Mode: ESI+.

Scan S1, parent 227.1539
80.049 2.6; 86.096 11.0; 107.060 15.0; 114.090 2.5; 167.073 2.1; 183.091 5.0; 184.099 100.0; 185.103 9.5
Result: Best structure, with high confidence: N-Isopropyl-N-phenyl-p-phenylenediamine, CC(C)Nc1ccc(Nc2ccccc2)cc1 (C15H18N2, [M+H]+). tR 6.1 min.
Peaks:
- 86.096: C5H12N+
- 107.060: C6H7N2+
- 183.091: C12H11N2+
- 184.099: C12H12N2+•
Chance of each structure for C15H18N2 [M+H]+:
- 0.93 N-Isopropyl-N-phenyl-p-phenylenediamine, CC(C)Nc1ccc(Nc2ccccc2)cc1
- 0.04 4-N-phenyl-4-N-propan-2-ylbenzene-1,4-diamine, CC(C)N(c1ccccc1)c1ccc(N)cc1
- 0.03 not listed

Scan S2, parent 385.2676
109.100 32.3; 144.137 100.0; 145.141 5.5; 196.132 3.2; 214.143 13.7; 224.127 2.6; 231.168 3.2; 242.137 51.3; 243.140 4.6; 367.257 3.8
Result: Ion C20H37N2O5+, likely [M+H]+ of C20H36N2O5; structure open. Class: Carboxylic acids and derivatives. tR 7.2 min.
Peaks:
- 109.100: C8H13+
- 144.137: C8H18NO+
- 214.143: C11H20NO3+
- 242.137: C12H20NO4+

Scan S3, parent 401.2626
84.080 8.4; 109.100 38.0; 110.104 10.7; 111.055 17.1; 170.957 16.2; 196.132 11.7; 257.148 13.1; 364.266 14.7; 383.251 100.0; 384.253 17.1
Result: Composition C20H37N2O6+; not identified further. tR 7.1 min.
Peaks:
- 84.080: C5H10N+
- 109.100: C8H13+
- 111.055: C5H7N2O+
- 196.132: C11H18NO2+
- 257.148: C12H21N2O4+
- 383.251: C20H35N2O5+

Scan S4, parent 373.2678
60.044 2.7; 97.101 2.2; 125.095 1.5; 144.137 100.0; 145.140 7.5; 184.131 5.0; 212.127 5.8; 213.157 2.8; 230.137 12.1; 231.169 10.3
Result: Ion C19H37N2O5+, likely [M+H]+ of C19H36N2O5; structure open. tR 6.7 min.
Peaks:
- 144.137: C8H18NO+
- 184.131: C10H18NO2+
- 212.127: C11H18NO3+
- 230.137: C11H20NO4+
- 231.169: C11H23N2O3+

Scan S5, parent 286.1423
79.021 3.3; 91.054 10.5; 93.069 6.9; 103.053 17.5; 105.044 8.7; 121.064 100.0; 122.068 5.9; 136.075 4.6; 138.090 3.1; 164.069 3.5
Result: Composition C17H20NO3+; not identified further. tR 6.3 min.
Peaks:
- 91.054: C7H7+
- 93.069: C7H9+
- 103.053: C8H7+
- 121.064: C8H9O+
- 136.075: C8H10NO+

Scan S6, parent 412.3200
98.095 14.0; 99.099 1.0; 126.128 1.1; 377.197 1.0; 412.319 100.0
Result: Composition C27H42NO2+; not identified further. tR 6.7 min.
Peaks:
- 98.095: C6H12N+
- 126.128: C8H16N+
- 412.319: C27H42NO2+ precursor

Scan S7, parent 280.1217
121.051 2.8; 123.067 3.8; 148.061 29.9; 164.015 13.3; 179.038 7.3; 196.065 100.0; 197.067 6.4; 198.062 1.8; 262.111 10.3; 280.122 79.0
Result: Ion C12H18N5OS+, likely [M+H]+ of C12H17N5OS; structure open. Class: Imidazopyrimidines. tR 4.4 min.
Peaks:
- 148.061: C6H6N5+
- 164.015: C6H4N4S+•
- 179.038: C7H7N4S+
- 196.065: C7H10N5S+
- 262.111: C12H16N5S+
- 280.122: C12H18N5OS+ precursor

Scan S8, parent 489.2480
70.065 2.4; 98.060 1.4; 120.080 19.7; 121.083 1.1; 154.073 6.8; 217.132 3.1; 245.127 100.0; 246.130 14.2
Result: Composition C28H33N4O4+; not identified further. tR 4.8 min.
Peaks:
- 120.080: C8H10N+
- 245.127: C14H17N2O2+

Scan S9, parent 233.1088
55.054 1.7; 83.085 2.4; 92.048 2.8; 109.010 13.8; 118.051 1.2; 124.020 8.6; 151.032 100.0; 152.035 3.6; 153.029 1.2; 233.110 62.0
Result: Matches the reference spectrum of N-Cyclohexyl-1,3-benzothiazol-2-amine. Formula C13H16N2S, ion [M+H]+, structure c1ccc2sc(NC3CCCCC3)nc2c1. tR 7.1 min.
Peaks:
- 55.054: C4H7+
- 83.085: C6H11+
- 109.010: C6H5S+
- 124.020: C6H6NS+
- 151.032: C7H7N2S+
- 233.110: C13H17N2S+ precursor

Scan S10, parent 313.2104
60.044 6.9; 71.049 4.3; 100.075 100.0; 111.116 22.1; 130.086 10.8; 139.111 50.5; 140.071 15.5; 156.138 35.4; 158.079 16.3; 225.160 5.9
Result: Composition C16H29N2O4+; not identified further. tR 6.6 min.
Peaks:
- 60.044: C2H6NO+
- 71.049: C4H7O+
- 100.075: C5H10NO+
- 111.116: C8H15+
- 130.086: C6H12NO2+
- 139.111: C9H15O+
- 156.138: C9H18NO+
- 225.160: C12H21N2O2+

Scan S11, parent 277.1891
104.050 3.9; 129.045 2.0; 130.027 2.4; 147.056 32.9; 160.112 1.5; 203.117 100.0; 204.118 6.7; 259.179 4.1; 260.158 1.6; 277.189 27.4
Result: Ion C16H25N2O2+, likely [M+H]+ of C16H24N2O2; structure open. tR 6.8 min.
Peaks:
- 147.056: C8H7N2O+
- 203.117: C12H15N2O+
- 259.179: C16H23N2O+
- 277.189: C16H25N2O2+ precursor
Chance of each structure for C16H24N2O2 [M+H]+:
- 0.14 CCCCN(CCCC)C(=N)c1ccccc1C(=O)O (in silico)
- 0.05 CCCCN(C=Nc1ccccc1C(=O)O)CCCC (in silico)
- 0.04 3,3-dibutoxyisoindol-1-amine, CCCCOC1(OCCCC)N=C(N)c2ccccc21
- 0.77 not listed

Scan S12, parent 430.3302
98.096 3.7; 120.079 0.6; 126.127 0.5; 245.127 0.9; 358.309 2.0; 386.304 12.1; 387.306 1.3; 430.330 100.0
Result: Composition C27H44NO3+; not identified further. tR 4.8 min.
Peaks:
- 98.096: C6H12N+
- 120.079: C8H10N+
- 126.127: C8H16N+
- 358.309: C24H40NO+
- 386.304: C25H40NO2+
- 430.330: C27H44NO3+ precursor

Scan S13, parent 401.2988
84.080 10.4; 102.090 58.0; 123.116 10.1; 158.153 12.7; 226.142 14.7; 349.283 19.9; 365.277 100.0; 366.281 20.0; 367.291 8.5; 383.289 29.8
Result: Ion C21H41N2O5+, likely [M+H]+ of C21H40N2O5; structure open. tR 7.3 min.
Peaks:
- 84.080: C5H10N+
- 102.090: C5H12NO+
- 123.116: C9H15+
- 158.153: C9H20NO+
- 226.142: C12H20NO3+
- 365.277: C21H37N2O3+
- 383.289: C21H39N2O4+

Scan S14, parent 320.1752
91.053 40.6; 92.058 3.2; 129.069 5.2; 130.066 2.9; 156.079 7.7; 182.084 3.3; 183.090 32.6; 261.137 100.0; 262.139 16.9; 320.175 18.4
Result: Ion C20H22N3O+, likely [M+H]+ of C20H21N3O; structure open. tR 5.8 min.
Peaks:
- 91.053: C7H7+
- 129.069: C10H9+
- 156.079: C11H10N+
- 183.090: C12H11N2+
- 261.137: C18H17N2+
- 320.175: C20H22N3O+ precursor
Chance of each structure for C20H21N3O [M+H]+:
- 0.17 CC(=O)NC(Cc1ccccc1)c1ncc(Cc2ccccc2)[nH]1 (in silico)
- 0.83 not listed

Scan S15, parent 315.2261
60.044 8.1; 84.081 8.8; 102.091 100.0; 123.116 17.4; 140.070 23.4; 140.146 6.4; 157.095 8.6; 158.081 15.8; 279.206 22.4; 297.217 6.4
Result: Ion C16H31N2O4+, likely [M+H]+ of C16H30N2O4; structure open. tR 6.1 min.
Peaks:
- 60.044: C2H6NO+
- 84.081: C5H10N+
- 102.091: C5H12NO+
- 123.116: C9H15+
- 140.070: C7H10NO2+
- 157.095: C7H13N2O2+
- 158.081: C7H12NO3+
- 279.206: C16H27N2O2+
- 297.217: C16H29N2O3+

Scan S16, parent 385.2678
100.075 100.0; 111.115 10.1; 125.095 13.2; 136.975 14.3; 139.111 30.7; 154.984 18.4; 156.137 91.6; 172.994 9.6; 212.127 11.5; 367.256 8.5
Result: Composition C20H37N2O5+; not identified further. tR 6.7 min.
Peaks:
- 100.075: C5H10NO+
- 125.095: C8H13O+
- 139.111: C9H15O+
- 156.137: C9H18NO+
- 212.127: C11H18NO3+
- 367.256: C20H35N2O4+

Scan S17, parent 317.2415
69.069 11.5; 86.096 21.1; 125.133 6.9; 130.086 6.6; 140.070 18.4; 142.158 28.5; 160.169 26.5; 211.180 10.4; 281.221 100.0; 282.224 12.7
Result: Ion C16H33N2O4+, likely [M+H]+ of C16H32N2O4; structure open. tR 6.7 min.
Peaks:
- 69.069: C5H9+
- 86.096: C5H12N+
- 130.086: C6H12NO2+
- 140.070: C7H10NO2+
- 142.158: C9H20N+
- 160.169: C9H22NO+
- 211.180: C12H23N2O+
- 281.221: C16H29N2O2+

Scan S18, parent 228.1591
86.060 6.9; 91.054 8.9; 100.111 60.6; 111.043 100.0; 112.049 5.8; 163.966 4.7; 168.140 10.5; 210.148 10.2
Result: Ion C12H22NO3+, likely [M+H]+ of C12H21NO3; structure open. tR 5.5 min.
Peaks:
- 86.060: C4H8NO+
- 91.054: C7H7+
- 100.111: C6H14N+
- 111.043: C6H7O2+
- 210.148: C12H20NO2+
Chance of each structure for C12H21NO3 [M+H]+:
- 0.09 C=CCCCCNC(=O)CCCCC(=O)O (in silico)
- 0.06 6-(cyclohexylamino)-6-oxohexanoic acid, O=C(O)CCCCC(=O)NC1CCCCC1
- 0.85 not listed

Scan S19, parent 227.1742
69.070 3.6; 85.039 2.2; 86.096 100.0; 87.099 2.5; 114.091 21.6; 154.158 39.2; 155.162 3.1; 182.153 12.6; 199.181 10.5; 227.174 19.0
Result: Composition C12H23N2O2+; not identified further. Class: Carboxylic acids and derivatives. tR 5.9 min.
Peaks:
- 86.096: C5H12N+
- 114.091: C6H12NO+
- 154.158: C10H20N+
- 182.153: C11H20NO+
- 199.181: C11H23N2O+
- 227.174: C12H23N2O2+ precursor

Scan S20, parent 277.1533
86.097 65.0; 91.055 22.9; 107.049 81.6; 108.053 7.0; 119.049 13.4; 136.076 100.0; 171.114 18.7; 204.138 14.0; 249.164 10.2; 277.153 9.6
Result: Cyclo(Tyr-Leu), C15H20N2O3, [M+H]+, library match (level 2). SMILES CC(C)CC1NC(=O)C(Cc2ccc(O)cc2)NC1=O Regioisomers cannot be ruled out by MS2. tR 4.3 min.
Peaks:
- 86.097: C5H12N+
- 91.055: C7H7+
- 107.049: C7H7O+
- 119.049: C8H7O+
- 136.076: C8H10NO+
- 204.138: C13H18NO+
- 277.153: C15H21N2O3+ precursor

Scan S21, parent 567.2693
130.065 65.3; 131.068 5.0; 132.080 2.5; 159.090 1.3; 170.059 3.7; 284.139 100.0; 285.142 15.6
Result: Composition C32H35N6O4+; not identified further. Class: Carboxylic acids and derivatives. tR 5.0 min.
Peaks:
- 130.065: C9H8N+
- 284.139: C16H18N3O2+

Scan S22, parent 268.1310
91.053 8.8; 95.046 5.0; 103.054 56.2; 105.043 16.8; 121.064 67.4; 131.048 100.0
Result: Composition C17H18NO2+; not identified further. tR 7.3 min.
Peaks:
- 103.054: C8H7+
- 121.064: C8H9O+
- 131.048: C9H7O+

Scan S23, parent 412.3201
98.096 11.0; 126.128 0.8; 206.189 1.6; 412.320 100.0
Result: Composition C27H42NO2+; not identified further. tR 5.5 min.
Peaks:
- 98.096: C6H12N+
- 126.128: C8H16N+
- 206.189: C14H24N+
- 412.320: C27H42NO2+ precursor

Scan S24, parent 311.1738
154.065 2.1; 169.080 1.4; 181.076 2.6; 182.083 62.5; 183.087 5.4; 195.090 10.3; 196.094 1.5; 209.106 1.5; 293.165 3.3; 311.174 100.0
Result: Ion C19H23N2O2+, likely [M+H]+ of C19H22N2O2; structure open. tR 6.3 min.
Peaks:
- 181.076: C12H9N2+
- 182.083: C12H10N2+•
- 195.090: C13H11N2+
- 293.165: C19H21N2O+
- 311.174: C19H23N2O2+ precursor
Chance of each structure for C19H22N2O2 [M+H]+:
- 0.17 O=C(O)CCCCCCCc1nccc2c1[nH]c1ccccc12 (in silico)
- 0.83 not listed

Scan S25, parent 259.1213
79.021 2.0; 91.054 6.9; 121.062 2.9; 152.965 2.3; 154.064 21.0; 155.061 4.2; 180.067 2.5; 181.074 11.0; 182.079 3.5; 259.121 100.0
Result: Ion C18H15N2+, likely [M+H]+ of C18H14N2; structure open. tR 6.3 min.
Peaks:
- 91.054: C7H7+
- 154.064: C11H8N+
- 180.067: C12H8N2+•
- 181.074: C12H9N2+
- 259.121: C18H15N2+ precursor
Chance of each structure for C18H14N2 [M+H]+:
- 0.25 1-benzyl-9H-pyrido[3,4-b]indole, c1ccc(Cc2nccc3c2[nH]c2ccccc23)cc1
- 0.08 Marinoquinoline C, c1ccc(Cc2nc3ccccc3c3cc[nH]c23)cc1
- 0.67 not listed

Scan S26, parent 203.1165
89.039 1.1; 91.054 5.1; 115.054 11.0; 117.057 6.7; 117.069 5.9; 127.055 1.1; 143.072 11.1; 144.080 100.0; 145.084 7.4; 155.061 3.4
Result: N-Acetyltryptamine, C12H14N2O, [M+H]+, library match (level 2). SMILES c1(CCNC(C)=O)c[nH]c2ccccc12. tR 5.5 min.
Peaks:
- 91.054: C7H7+
- 115.054: C9H7+
- 117.069: C9H9+
- 143.072: C10H9N+•
- 144.080: C10H10N+

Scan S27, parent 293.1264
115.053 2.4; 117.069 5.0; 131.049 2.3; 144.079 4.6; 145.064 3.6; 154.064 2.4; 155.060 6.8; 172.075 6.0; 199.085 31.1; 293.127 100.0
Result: Ion C18H17N2O2+, likely [M+H]+ of C18H16N2O2; structure open. Class: Phenols. tR 7.3 min.
Peaks:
- 115.053: C9H7+
- 117.069: C9H9+
- 131.049: C9H7O+
- 144.079: C10H10N+
- 145.064: C10H9O+
- 154.064: C11H8N+
- 155.060: C10H7N2+
- 172.075: C11H10NO+
- 199.085: C12H11N2O+
- 293.127: C18H17N2O2+ precursor
Chance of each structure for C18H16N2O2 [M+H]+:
- 0.53 4-({5-[(4-hydroxyphenyl)methyl]pyrazin-2-yl}methyl)phenol, Oc1ccc(Cc2cnc(Cc3ccc(O)cc3)cn2)cc1
- 0.04 Lentzeacin C, Oc1ccc(Cc2cncc(Cc3ccc(O)cc3)n2)cc1
- 0.43 not listed

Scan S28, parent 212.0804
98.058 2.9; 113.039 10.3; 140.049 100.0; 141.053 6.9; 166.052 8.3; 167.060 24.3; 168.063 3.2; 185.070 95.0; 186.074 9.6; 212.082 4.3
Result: Ion C12H10N3O+, likely [M+H]+ of C12H9N3O; structure open. tR 7.1 min.
Peaks:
- 113.039: C9H5+
- 140.049: C10H6N+
- 167.060: C11H7N2+
- 185.070: C11H9N2O+
- 212.082: C12H10N3O+ precursor
Chance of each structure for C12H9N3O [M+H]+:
- 0.32 9H-Pyrido[3,4-b]indole-1-carboxamide, NC(=O)c1nccc2c1[nH]c1ccccc12
- 0.11 9H-pyrido[3,4-b]indole-3-carboxamide, NC(=O)c1cc2c(cn1)[nH]c1ccccc12
- 0.05 1H-indeno[1,2-b]pyrazine-2-carboxamide, NC(=O)c1cnc2c3ccccc3cc-2[nH]1
- 0.52 not listed

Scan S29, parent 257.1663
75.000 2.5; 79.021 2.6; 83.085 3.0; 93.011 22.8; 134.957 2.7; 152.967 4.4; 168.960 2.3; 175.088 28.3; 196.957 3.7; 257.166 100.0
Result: Ion C13H25N2OS+, likely [M+H]+ of C13H24N2OS; structure open. tR 7.0 min.
Peaks:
- 79.021: C2H7OS+
- 83.085: C6H11+
- 175.088: C7H15N2OS+
- 257.166: C13H25N2OS+ precursor

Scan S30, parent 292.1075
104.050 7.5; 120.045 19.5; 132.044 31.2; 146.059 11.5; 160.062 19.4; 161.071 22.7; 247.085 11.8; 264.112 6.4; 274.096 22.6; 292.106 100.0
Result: Ion C17H14N3O2+, likely [M+H]+ of C17H13N3O2; structure open. Class: Diazanaphthalenes. tR 6.2 min.
Peaks:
- 104.050: C7H6N+
- 132.044: C8H6NO+
- 146.059: C9H8NO+
- 160.062: C9H8N2O+•
- 161.071: C9H9N2O+
- 247.085: C16H11N2O+
- 264.112: C16H14N3O+
- 274.096: C17H12N3O+
- 292.106: C17H14N3O2+ precursor
Chance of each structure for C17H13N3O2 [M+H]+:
- 0.13 O=C1Nc2ccccc2C1Cc1nc2ccccc2c(=O)[nH]1 (in silico)
- 0.08 O=c1c2ccccc2nc2n1C1Nc3ccccc3C1(O)C2
- 0.79 not listed

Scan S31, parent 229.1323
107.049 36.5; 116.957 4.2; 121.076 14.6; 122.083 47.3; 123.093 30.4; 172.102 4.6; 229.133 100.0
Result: Ion C14H17N2O+, likely [M+H]+ of C14H16N2O; structure open. tR 6.2 min.
Peaks:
- 107.049: C7H7O+
- 121.076: C7H9N2+
- 122.083: C7H10N2+•
- 229.133: C14H17N2O+ precursor

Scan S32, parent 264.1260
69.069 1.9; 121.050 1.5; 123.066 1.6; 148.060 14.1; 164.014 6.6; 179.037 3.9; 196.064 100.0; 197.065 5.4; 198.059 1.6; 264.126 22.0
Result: Ion C12H18N5S+, likely [M+H]+ of C12H17N5S; structure open. tR 6.6 min.
Peaks:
- 148.060: C6H6N5+
- 196.064: C7H10N5S+
- 264.126: C12H18N5S+ precursor
Chance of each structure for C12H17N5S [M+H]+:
- 0.48 CSc1nc(NCC=C(C)C)c2ncn(C)c2n1
- 0.05 CSc1nc(NCC=C(C)C)c2c(ncn2C)n1
- 0.03 CSc1nc(NCC=C(C)C)c2n[nH]c(C)c2n1
- 0.03 CSc1nc(NCC=C(C)C)c2[nH]c(C)nc2n1 (in silico)
- 0.41 not listed

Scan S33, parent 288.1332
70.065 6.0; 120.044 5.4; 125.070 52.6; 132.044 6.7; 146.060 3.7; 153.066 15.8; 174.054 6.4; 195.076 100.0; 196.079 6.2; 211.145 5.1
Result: Composition C15H18N3O3+; not identified further. tR 4.4 min.
Peaks:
- 70.065: C4H8N+
- 120.044: C7H6NO+
- 125.070: C6H9N2O+
- 132.044: C8H6NO+
- 153.066: C7H9N2O2+
- 174.054: C10H8NO2+
- 195.076: C9H11N2O3+

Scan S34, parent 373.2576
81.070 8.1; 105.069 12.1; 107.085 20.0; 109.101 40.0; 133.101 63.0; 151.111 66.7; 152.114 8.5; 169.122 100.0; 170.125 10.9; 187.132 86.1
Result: Composition C20H37O6+; not identified further. tR 5.1 min.
Peaks:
- 81.070: C6H9+
- 105.069: C8H9+
- 107.085: C8H11+
- 109.101: C8H13+
- 133.101: C10H13+
- 151.111: C10H15O+
- 169.122: C10H17O2+
- 187.132: C10H19O3+

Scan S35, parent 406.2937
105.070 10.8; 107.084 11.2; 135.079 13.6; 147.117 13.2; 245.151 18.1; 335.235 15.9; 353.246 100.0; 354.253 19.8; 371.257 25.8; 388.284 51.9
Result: Composition C24H40NO4+; not identified further. Class: Steroids and steroid derivatives. tR 6.5 min.
Peaks:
- 105.070: C8H9+
- 135.079: C9H11O+
- 147.117: C11H15+
- 245.151: C16H21O2+
- 335.235: C24H31O+
- 353.246: C24H33O2+
- 354.253: C24H34O2+•
- 371.257: C24H35O3+
- 388.284: C24H38NO3+

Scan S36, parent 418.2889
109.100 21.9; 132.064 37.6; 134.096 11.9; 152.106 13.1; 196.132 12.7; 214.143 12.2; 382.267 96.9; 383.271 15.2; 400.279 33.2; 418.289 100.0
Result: Best ion formula, uncertain: C20H40N3O6+. tR 6.5 min.
Peaks:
- 109.100: C8H13+
- 132.064: C5H10NO3+
- 134.096: C9H12N+
- 152.106: C9H14NO+
- 196.132: C11H18NO2+
- 214.143: C11H20NO3+
- 382.267: C20H36N3O4+
- 400.279: C20H38N3O5+
- 418.289: C20H40N3O6+ precursor

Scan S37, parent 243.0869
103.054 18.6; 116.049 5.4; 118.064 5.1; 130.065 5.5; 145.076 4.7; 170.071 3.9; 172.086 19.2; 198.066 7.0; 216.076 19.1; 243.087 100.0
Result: Level 2: lumichrome | C12H10N4O2 | [M+H]+ | Cc1cc2nc3[nH]c(=O)[nH]c(=O)c3nc2cc1C. tR 5.3 min.
Peaks:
- 103.054: C8H7+
- 116.049: C8H6N+
- 118.064: C8H8N+
- 130.065: C9H8N+
- 145.076: C9H9N2+
- 170.071: C10H8N3+
- 172.086: C10H10N3+
- 198.066: C11H8N3O+
- 216.076: C11H10N3O2+
- 243.087: C12H11N4O2+ precursor

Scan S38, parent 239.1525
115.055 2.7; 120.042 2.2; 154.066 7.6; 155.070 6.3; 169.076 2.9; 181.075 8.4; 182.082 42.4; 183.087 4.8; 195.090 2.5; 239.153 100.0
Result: Composition C16H19N2+; not identified further. tR 6.8 min.
Peaks:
- 115.055: C9H7+
- 169.076: C11H9N2+
- 181.075: C12H9N2+
- 182.082: C12H10N2+•
- 195.090: C13H11N2+
- 239.153: C16H19N2+ precursor

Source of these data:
Sample origin: Streptomyces sp. BRA-346
Instrument: ESI-qQTOF Impact II
Preparation in this study: Ethyl acetate extraction of 7-day cultures in A1 medium, resuspended in DMSO; BEH C18 UPLC, Bruker Impact II qTOF, positive mode, data-dependent MS/MS.
Study design: Streptomyces sp. BRA-346 was grown in A1 medium with chemical elicitors (ampicillin, sodium butyrate, procaine) or without, to test effects on secondary metabolism, especially epoxyketone peptides. Ethyl acetate extracts were profiled by UPLC-MS/MS with blank medium and DMSO controls.
Extract: ethyl acetate crude extract
Method: positive mode UPLC-MS/MS
Treatment: no elicitor
Dataset: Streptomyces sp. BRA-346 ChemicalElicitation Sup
